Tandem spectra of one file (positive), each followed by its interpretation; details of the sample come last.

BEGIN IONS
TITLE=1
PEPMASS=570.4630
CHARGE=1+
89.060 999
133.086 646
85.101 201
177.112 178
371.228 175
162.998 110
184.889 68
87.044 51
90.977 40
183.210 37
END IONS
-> Ion C29H64NO9+, likely [M+NH4]+ of C29H60O9; structure open. Class: Organooxygen compounds. tR 153 s.
Peaks: 371.228 C16H35O9+; 177.112 C8H17O4+; 133.086 C6H13O3+; 89.060 C4H9O2+; 87.044 C4H7O2+; 85.101 C6H13+
Ranked candidates for C29H60O9 [M+NH4]+: CCCCCCCCCCCC(C)OCCOCCOCCOCCOCCOCCOCCOCCO, p=26%; CCCCCCCCCCCCCOCCOCCOCCOCCOCCOCCOCCOCCO, p=14%; CCCCCCCCCCC(CC)OCCOCCOCCOCCOCCOCCOCCOCCO (in silico), p=4%; CCCCCCC(CCCCCC)OCCOCCOCCOCCOCCOCCOCCOCCO (in silico), p=3%; none of these, p=53%

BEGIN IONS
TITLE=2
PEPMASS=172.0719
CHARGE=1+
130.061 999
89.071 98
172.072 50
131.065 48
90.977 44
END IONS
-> Ion C6H10N3O3+, likely [M+H]+ of C6H9N3O3; structure open. tR 155 s.
Peaks: 172.072 C6H10N3O3+ (precursor); 130.061 C4H8N3O2+ (C2H2O lost); 89.071 C3H9N2O+ (C3HNO2 lost)
Ranked candidates for C6H9N3O3 [M+H]+: CC(=O)NC1CNC(=O)NC1=O (in silico), p=9%; N-(4-methyl-2,5-dioxoimidazolidin-4-yl)acetamide, CC(=O)NC1(C)NC(=O)NC1=O, p=8%; N-[(2,5-dioxoimidazolidin-4-yl)methyl]acetamide, CC(=O)NCC1NC(=O)NC1=O, p=7%; N-(3-methyl-2,5-dioxoimidazolidin-4-yl)acetamide, CC(=O)NC1C(=O)NC(=O)N1C, p=5%; none of these, p=71%

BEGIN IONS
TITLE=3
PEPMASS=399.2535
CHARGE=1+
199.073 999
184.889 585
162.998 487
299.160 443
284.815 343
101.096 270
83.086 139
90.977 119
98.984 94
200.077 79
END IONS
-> Tri(butoxyethyl)phosphate, CCCCOCCOP(=O)(OCCOCCCC)OCCOCCCC or a close isomer (C18H39O7P, [M+H]+). Class: Organic phosphoric acids and derivatives. tR 156 s.
Peaks: 299.160 C12H28O6P+; 199.073 C6H16O5P+; 101.096 C6H13O+; 98.984 H4O4P+; 83.086 C6H11+
Ranked candidates for C18H39O7P [M+H]+: Tri(butoxyethyl)phosphate, CCCCOCCOP(=O)(OCCOCCCC)OCCOCCCC, p=40%; tris[2-(2-methylpropoxy)ethyl] phosphate, CC(C)COCCOP(=O)(OCCOCC(C)C)OCCOCC(C)C, p=4%; none of these, p=56%

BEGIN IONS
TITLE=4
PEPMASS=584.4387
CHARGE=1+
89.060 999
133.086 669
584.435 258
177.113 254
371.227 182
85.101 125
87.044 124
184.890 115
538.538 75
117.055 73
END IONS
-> Ion C29H62NO10+, likely [M+NH4]+ of C29H58O10; structure open. tR 157 s.
Peaks: 584.435 C29H62NO10+ (precursor); 371.227 C16H35O9+; 177.113 C8H17O4+; 133.086 C6H13O3+; 117.055 C5H9O3+; 89.060 C4H9O2+; 87.044 C4H7O2+; 85.101 C6H13+
Ranked candidates for C29H58O10 [M+NH4]+: CCCCCCCCCCCCC(=O)OCCOCCOCCOCCOCCOCCOCCOCCO (in silico), p=11%; none of these, p=89%

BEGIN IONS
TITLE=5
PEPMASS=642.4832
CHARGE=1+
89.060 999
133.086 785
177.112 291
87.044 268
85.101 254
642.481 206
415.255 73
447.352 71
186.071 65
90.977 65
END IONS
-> Ion C32H68NO11+, likely [M+NH4]+ of C32H64O11; structure open. Class: Carboxylic acids and derivatives. tR 158 s.
Peaks: 642.481 C32H68NO11+ (precursor); 415.255 C18H39O10+; 177.112 C8H17O4+; 133.086 C6H13O3+; 89.060 C4H9O2+; 87.044 C4H7O2+; 85.101 C6H13+

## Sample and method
Instrument: Q Exactive
Run type: blank
Project: ONR RatStudy
